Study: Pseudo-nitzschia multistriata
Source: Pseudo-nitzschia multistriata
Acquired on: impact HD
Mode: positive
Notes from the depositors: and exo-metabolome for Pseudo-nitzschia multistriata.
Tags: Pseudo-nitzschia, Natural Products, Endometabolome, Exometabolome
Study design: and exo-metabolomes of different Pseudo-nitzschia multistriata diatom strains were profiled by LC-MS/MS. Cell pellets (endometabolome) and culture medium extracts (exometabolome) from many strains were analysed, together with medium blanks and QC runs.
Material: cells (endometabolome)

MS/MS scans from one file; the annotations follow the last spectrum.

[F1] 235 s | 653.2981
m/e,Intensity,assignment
561.248,1.00,C34H33N4O4+ loss of C3H8O3
621.271,0.67,C36H37N4O6+ loss of CH4O
589.243,0.45,C35H33N4O5+ loss of C2H8O2
562.251,0.43,
622.274,0.31,
565.279,0.21,
590.247,0.20,
517.257,0.20,
501.223,0.17,
529.220,0.15,C30H31N3O6+•
533.251,0.15,C30H35N3O6+•
653.297,0.14,C37H41N4O7+ (precursor)
547.230,0.12,C30H33N3O7+•
502.229,0.11,C36H28N3+
534.252,0.08,
593.274,0.08,C35H37N4O5+ loss of C2H4O2
623.274,0.08,
566.283,0.07,
[F2] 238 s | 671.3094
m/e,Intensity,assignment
671.309,1.00,C35H43ClF3N6O2+ (precursor)
567.296,0.31,
611.287,0.21,C33H39ClF3N6+ loss of C2H4O2
653.299,0.16,C35H41ClF3N6O+ loss of H2O
451.244,0.13,
568.297,0.12,
612.290,0.08,
551.262,0.08,
654.301,0.07,
465.223,0.06,
553.277,0.06,C31H36F3N4O2+
539.296,0.06,
552.268,0.06,C31H37ClF2N5+
566.286,0.05,
538.291,0.05,
437.226,0.05,
452.248,0.05,
509.289,0.05,
[F3] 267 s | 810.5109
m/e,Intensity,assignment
184.049,1.00,
669.488,0.77,C45H65O4+
670.489,0.35,
385.269,0.25,
808.509,0.23,
807.502,0.18,
386.273,0.10,
185.053,0.09,
119.053,0.08,
810.507,0.08,C47H73NO8P+ (precursor)
131.054,0.08,
143.056,0.08,
163.981,0.08,
129.040,0.07,
671.493,0.07,
645.494,0.06,
807.585,0.06,
105.033,0.06,C7H5O+
[F4] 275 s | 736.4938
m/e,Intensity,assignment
595.470,1.00,
311.244,0.70,
596.475,0.47,
237.202,0.11,
312.249,0.10,
135.087,0.10,
597.478,0.08,
280.251,0.08,
307.214,0.07,
93.034,0.07,C6H5O+
201.143,0.06,
184.050,0.06,
91.017,0.06,
145.073,0.05,
219.192,0.05,
328.253,0.04,
81.031,0.04,
105.036,0.04,
[F5] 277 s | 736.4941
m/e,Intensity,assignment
595.472,1.00,C39H63O4+
311.245,0.45,
596.477,0.38,
312.246,0.14,
733.532,0.10,
194.980,0.10,
119.054,0.08,
107.053,0.07,
733.487,0.06,
117.038,0.06,
597.478,0.06,
131.054,0.05,
278.075,0.05,
280.254,0.05,
531.253,0.05,
201.142,0.05,
223.076,0.05,C15H11O2+
147.089,0.05,
[F6] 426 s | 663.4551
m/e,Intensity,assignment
495.263,1.00,
551.329,0.68,C34H48O4P+
439.200,0.40,
496.264,0.29,
552.332,0.23,
607.387,0.22,
440.201,0.16,
383.130,0.13,
608.399,0.08,
663.461,0.07,C42H64O4P+ (precursor)
497.263,0.06,
553.340,0.05,
441.208,0.04,
363.165,0.04,
255.106,0.03,
124.058,0.03,
661.320,0.02,
111.054,0.02,

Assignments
F1 (653.2981): Ion C37H41N4O7+, likely [M+H]+ of C37H40N4O7; structure open.
Possible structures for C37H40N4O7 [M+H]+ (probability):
  0.08 C=Cc1c(C)c2cc3nc(c4c5nc(cc6[nH]c(cc1[nH]2)c(C)c6CC)C(C)=C5C(=O)OC4(OC)C(=O)OC)C(CCC(=O)OC)C3C
  0.03 C=Cc1c(C)c2cc3nc(c(C(=O)C(=O)OC)c4nc(cc5[nH]c(cc1[nH]2)c(C)c5CC)C(C)=C4C(=O)OC)C(CCC(=O)OC)C3C (in silico)
  0.89 none of these
F2 (671.3094): Level 4: C35H42ClF3N6O2 | [M+H]+.
F3 (810.5109): PE 42:11, C47H72NO8P, [M+H]+; phosphatidylethanolamine by its class-specific fragments. Sum composition; the individual chains are not resolved.
F4 (736.4938): PE 36:6, C41H70NO8P, [M+H]+; phosphatidylethanolamine by its class-specific fragments.
F5 (736.4941): Lipid: PE 36:6 (C41H70NO8P, [M+H]+). Only the total of carbons and double bonds is known.
F6 (663.4551): [M+H]+ of Tris(2,4-di-tert-butylphenyl)phosphate (C42H63O4P); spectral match. CC(C)(C)c1ccc(OP(=O)(Oc2ccc(C(C)(C)C)cc2C(C)(C)C)Oc2ccc(C(C)(C)C)cc2C(C)(C)C)c(C(C)(C)C)c1. Compound class: Organic phosphoric acids and derivatives.
